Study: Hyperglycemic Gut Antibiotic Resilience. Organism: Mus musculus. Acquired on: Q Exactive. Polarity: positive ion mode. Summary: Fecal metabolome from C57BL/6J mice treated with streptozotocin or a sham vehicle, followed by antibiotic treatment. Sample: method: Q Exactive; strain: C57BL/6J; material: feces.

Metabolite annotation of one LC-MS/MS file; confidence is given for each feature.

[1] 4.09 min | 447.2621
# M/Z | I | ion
70.065 | 1000 | C4H8N+
72.081 | 23 | 
84.081 | 94 | C5H10N+
85.029 | 46 | C4H5O2+
86.097 | 219 | C5H12N+
105.034 | 21 | 
116.071 | 22 | 
120.081 | 191 | C8H10N+
151.039 | 43 | C8H7O3+
201.125 | 22 | 
203.140 | 53 | C9H19N2O3+
217.134 | 294 | C13H17N2O+
233.165 | 30 | 
237.105 | 20 | 
245.129 | 281 | C14H17N2O2+
261.160 | 23 | 
271.060 | 245 | 
285.076 | 124 | 
358.214 | 75 | 
What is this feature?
C23H35N4O5+; most likely C23H34N4O5 as [M+H]+. No structure assigned.
Ranked candidates for C23H34N4O5 [M+H]+: 8% CC(C)CC(NC(=O)C(Cc1ccccc1)NC(=O)C1CCCN1)C(=O)NC(C)C(=O)O (in silico); 7% CCC(C)C(NC(=O)C(Cc1ccccc1)NC(=O)C1CCCN1)C(=O)NC(C)C(=O)O (in silico); 85% not listed

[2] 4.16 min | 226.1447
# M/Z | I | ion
55.055 | 49 | C4H7+
67.054 | 261 | C5H7+
69.070 | 125 | C5H9+
72.081 | 30 | 
76.039 | 353 | C2H6NO2+
81.070 | 264 | C6H9+
83.049 | 25 | 
84.081 | 27 | 
93.070 | 31 | 
95.049 | 44 | C6H7O+
95.086 | 40 | 
105.070 | 23 | 
107.085 | 52 | C8H11+
109.065 | 27 | 
109.101 | 1000 | C8H13+
112.076 | 30 | 
116.972 | 30 | 
117.980 | 31 | 
121.102 | 25 | 
123.045 | 21 | 
123.117 | 267 | C9H15+
124.076 | 46 | C7H10NO+
126.055 | 30 | 
133.101 | 31 | 
151.112 | 108 | C10H15O+
152.071 | 64 | C8H10NO2+
158.082 | 55 | C7H12NO3+
158.920 | 24 | 
166.087 | 39 | 
167.071 | 366 | C9H11O3+
170.082 | 66 | C8H12NO3+
180.138 | 112 | C11H18NO+
208.134 | 40 | C12H18NO2+
226.142 | 194 | C12H20NO3+ (precursor)
Which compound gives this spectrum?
The ion is C12H20NO3+.

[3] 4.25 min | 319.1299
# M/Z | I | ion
55.018 | 66 | C3H3O+
67.054 | 70 | C5H7+
79.054 | 46 | C6H7+
81.070 | 44 | C6H9+
84.081 | 109 | C5H10N+
86.097 | 101 | C5H12N+
93.070 | 52 | C7H9+
95.049 | 48 | C6H7O+
95.086 | 36 | 
105.070 | 67 | C8H9+
120.081 | 39 | 
121.101 | 43 | C9H13+
152.071 | 45 | C8H10NO2+
159.092 | 39 | 
162.055 | 97 | C9H8NO2+
164.071 | 53 | C9H10NO2+
185.108 | 40 | C12H13N2+
197.070 | 49 | 
198.079 | 110 | C12H10N2O+•
211.087 | 62 | C13H11N2O+
212.095 | 93 | 
213.102 | 197 | C13H13N2O+
225.066 | 55 | C13H9N2O2+
226.074 | 378 | C13H10N2O2+•
227.117 | 70 | C14H15N2O+
228.101 | 84 | C14H14NO2+
229.098 | 178 | C13H13N2O2+
240.089 | 194 | C14H12N2O2+•
241.098 | 954 | C14H13N2O2+
255.113 | 186 | C15H15N2O2+
256.097 | 538 | C15H14NO3+
283.108 | 1000 | C16H15N2O3+
284.092 | 76 | C16H14NO4+
301.119 | 438 | C16H17N2O4+
302.102 | 232 | C16H16NO5+
319.131 | 65 | C16H19N2O5+ (precursor)
Which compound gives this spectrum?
C16H19N2O5+; most likely C16H18N2O5 as [M+H]+. No structure assigned.
Ranked candidates for C16H18N2O5 [M+H]+: 19% C=CC1=C(C)C(=O)NC1(O)C=C1NC(=O)C(CCC(=O)O)=C1C; 8% C=CC1=C(C)C(=O)NC1=CC1(O)NC(=O)C(CCC(=O)O)=C1C; 6% C=CC1=C(C)C(O)(C=C2NC(=O)C(CCC(=O)O)=C2C)NC1=O; 67% not listed

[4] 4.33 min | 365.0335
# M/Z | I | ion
84.081 | 44 | 
98.060 | 26 | 
120.081 | 33 | 
137.023 | 29 | 
169.065 | 20 | 
197.060 | 39 | 
213.055 | 20 | 
214.063 | 24 | 
225.055 | 61 | C14H9O3+
229.086 | 35 | 
242.058 | 56 | 
253.050 | 37 | 
270.052 | 189 | C15H10O5+•
285.076 | 1000 | C16H13O5+
365.033 | 161 | C16H13O8S+ (precursor)
Which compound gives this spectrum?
C16H13O8S+; most likely C16H12O8S as [M+H]+. No structure assigned.
Ranked candidates for C16H12O8S [M+H]+: 6% COc1ccc(-c2coc3cc(O)ccc3c2=O)cc1OS(=O)(=O)O (in silico); 4% COc1cc(-c2coc3cc(O)ccc3c2=O)ccc1OS(=O)(=O)O (in silico); 3% COc1ccc(-c2coc3cc(OS(=O)(=O)O)ccc3c2=O)cc1O (in silico); 87% not listed

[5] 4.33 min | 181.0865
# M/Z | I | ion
53.039 | 25 | C4H5+
55.018 | 21 | C3H3O+
65.039 | 45 | C5H5+
67.054 | 29 | C5H7+
77.039 | 28 | C6H5+
79.054 | 39 | C6H7+
82.041 | 18 | 
91.054 | 393 | C7H7+
93.070 | 283 | C7H9+
95.049 | 116 | C6H7O+
97.065 | 18 | C6H9O+
103.054 | 224 | C8H7+
105.045 | 63 | 
107.049 | 16 | 
107.086 | 16 | C8H11+
110.036 | 16 | 
111.044 | 16 | C6H7O2+
116.972 | 18 | 
119.049 | 51 | C8H7O+
120.057 | 52 | C8H8O+•
121.065 | 389 | C8H9O+
123.044 | 32 | C7H7O2+
125.060 | 26 | C7H9O2+
131.060 | 22 | 
133.028 | 27 | C8H5O2+
135.081 | 21 | C9H11O+
137.060 | 30 | C8H9O2+
138.068 | 30 | 
147.044 | 25 | C9H7O2+
148.052 | 33 | 
149.060 | 131 | C9H9O2+
151.039 | 47 | C8H7O3+
153.055 | 17 | C8H9O3+
166.063 | 172 | C9H10O3+•
171.066 | 20 | 
181.086 | 1000 | C10H13O3+ (precursor)
What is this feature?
The ion is C10H13O3+.

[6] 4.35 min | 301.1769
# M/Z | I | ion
67.054 | 45 | C5H7+
69.070 | 27 | 
70.065 | 435 | C4H8N+
72.081 | 28 | 
79.054 | 29 | 
81.070 | 34 | 
84.081 | 83 | C5H10N+
86.097 | 473 | C5H12N+
91.054 | 27 | 
93.070 | 35 | 
94.065 | 32 | 
110.097 | 76 | C7H12N+
116.071 | 1000 | C5H10NO2+
120.081 | 44 | C8H10N+
122.060 | 67 | C7H8NO+
128.071 | 31 | 
136.076 | 61 | C8H10NO+
156.102 | 54 | C8H14NO2+
158.118 | 224 | C8H16NO2+
170.082 | 30 | 
180.102 | 165 | C10H14NO2+
198.079 | 37 | 
199.124 | 37 | 
212.094 | 57 | 
213.103 | 54 | C13H13N2O+
226.074 | 69 | 
227.083 | 42 | 
227.118 | 137 | 
239.082 | 29 | 
240.090 | 83 | 
241.097 | 200 | 
241.119 | 35 | 
255.113 | 458 | 
257.129 | 29 | 
283.108 | 341 | 
286.048 | 37 | 
Which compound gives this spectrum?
C14H25N2O5+; most likely C14H24N2O5 as [M+H]+. No structure assigned. Class: Carboxylic acids and derivatives.

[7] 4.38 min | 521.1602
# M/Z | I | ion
70.065 | 33 | 
72.081 | 25 | 
84.081 | 45 | C5H10N+
86.096 | 26 | 
89.039 | 55 | C7H5+
117.034 | 221 | C8H5O+
120.081 | 21 | 
145.029 | 589 | C9H5O2+
149.060 | 73 | C9H9O2+
177.055 | 1000 | C10H9O3+
248.129 | 23 | 
265.155 | 46 | C14H21N2O3+
345.112 | 117 | 
Annotation?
C24H29N2O9S+; most likely C24H28N2O9S as [M+H]+. No structure assigned.
Ranked candidates for C24H28N2O9S [M+H]+: 14% COc1cc(C=CC(=O)NCCCCNC(=O)C=Cc2ccc(OS(=O)(=O)O)c(OC)c2)ccc1O (in silico); 86% not listed

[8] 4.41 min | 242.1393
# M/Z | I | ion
55.055 | 61 | C4H7+
69.034 | 203 | C4H5O+
83.049 | 1000 | C5H7O+
112.076 | 47 | C6H10NO+
139.112 | 842 | C9H15O+
140.071 | 60 | C7H10NO2+
158.081 | 23 | 
167.107 | 933 | C10H15O2+
168.066 | 42 | C8H10NO3+
186.076 | 25 | 
Which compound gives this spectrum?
The ion is C12H20NO4+.

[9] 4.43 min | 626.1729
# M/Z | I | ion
70.065 | 73 | 
72.081 | 31 | 
84.081 | 66 | 
86.096 | 87 | 
89.039 | 42 | C7H5+
116.071 | 25 | 
117.034 | 203 | C8H5O+
145.029 | 490 | C9H5O2+
149.060 | 103 | C9H9O2+
175.039 | 21 | 
177.055 | 1000 | C10H9O3+
181.050 | 157 | C9H9O4+
207.065 | 64 | C11H11O4+
What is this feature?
The ion is C27H32NO16+.

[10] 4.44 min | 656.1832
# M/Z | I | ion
70.065 | 54 | 
84.081 | 24 | 
86.097 | 26 | 
91.054 | 209 | C7H7+
116.071 | 24 | 
119.049 | 374 | C8H7O+
132.020 | 22 | 
147.044 | 285 | C9H7O2+
157.040 | 37 | 
175.039 | 452 | C10H7O3+
179.070 | 27 | 
181.049 | 103 | C9H9O4+
207.066 | 1000 | C11H11O4+
Best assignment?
The ion is C28H34NO17+.

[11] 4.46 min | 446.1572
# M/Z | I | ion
60.045 | 27 | C2H6NO+
67.055 | 28 | C5H7+
69.070 | 29 | C5H9+
70.065 | 38 | C4H8N+
72.081 | 39 | C4H10N+
79.054 | 29 | C6H7+
81.070 | 28 | C6H9+
84.044 | 47 | C4H6NO+
84.081 | 116 | C5H10N+
86.096 | 89 | C5H12N+
91.054 | 175 | C7H7+
93.070 | 18 | C7H9+
103.055 | 77 | C8H7+
105.070 | 52 | C8H9+
107.086 | 20 | C8H11+
116.071 | 19 | C5H10NO2+
117.070 | 26 | C9H9+
120.081 | 30 | C8H10N+
121.065 | 24 | C8H9O+
130.050 | 29 | C5H8NO3+
131.049 | 103 | C9H7O+
131.085 | 22 | C10H11+
135.080 | 18 | C9H11O+
144.081 | 50 | C10H10N+
149.071 | 24 | C8H9N2O+
181.061 | 20 | C8H9N2O3+
198.092 | 26 | C13H12NO+
215.118 | 18 | C13H15N2O+
216.103 | 27 | C13H14NO2+
226.123 | 58 | C15H16NO+
237.102 | 19 | C15H13N2O+
313.118 | 24 | C17H17N2O4+
320.161 | 50 | 
400.148 | 33 | 
418.161 | 59 | C20H24N3O7+
446.156 | 1000 | C21H24N3O8+ (precursor)
What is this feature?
Formula only (level 4): C21H23N3O8, [M+H]+.

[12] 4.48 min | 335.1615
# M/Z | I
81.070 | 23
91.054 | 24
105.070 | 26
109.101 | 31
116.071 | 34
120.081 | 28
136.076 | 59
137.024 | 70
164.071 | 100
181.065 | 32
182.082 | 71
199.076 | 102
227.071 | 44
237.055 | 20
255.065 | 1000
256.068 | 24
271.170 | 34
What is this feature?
Unknown.
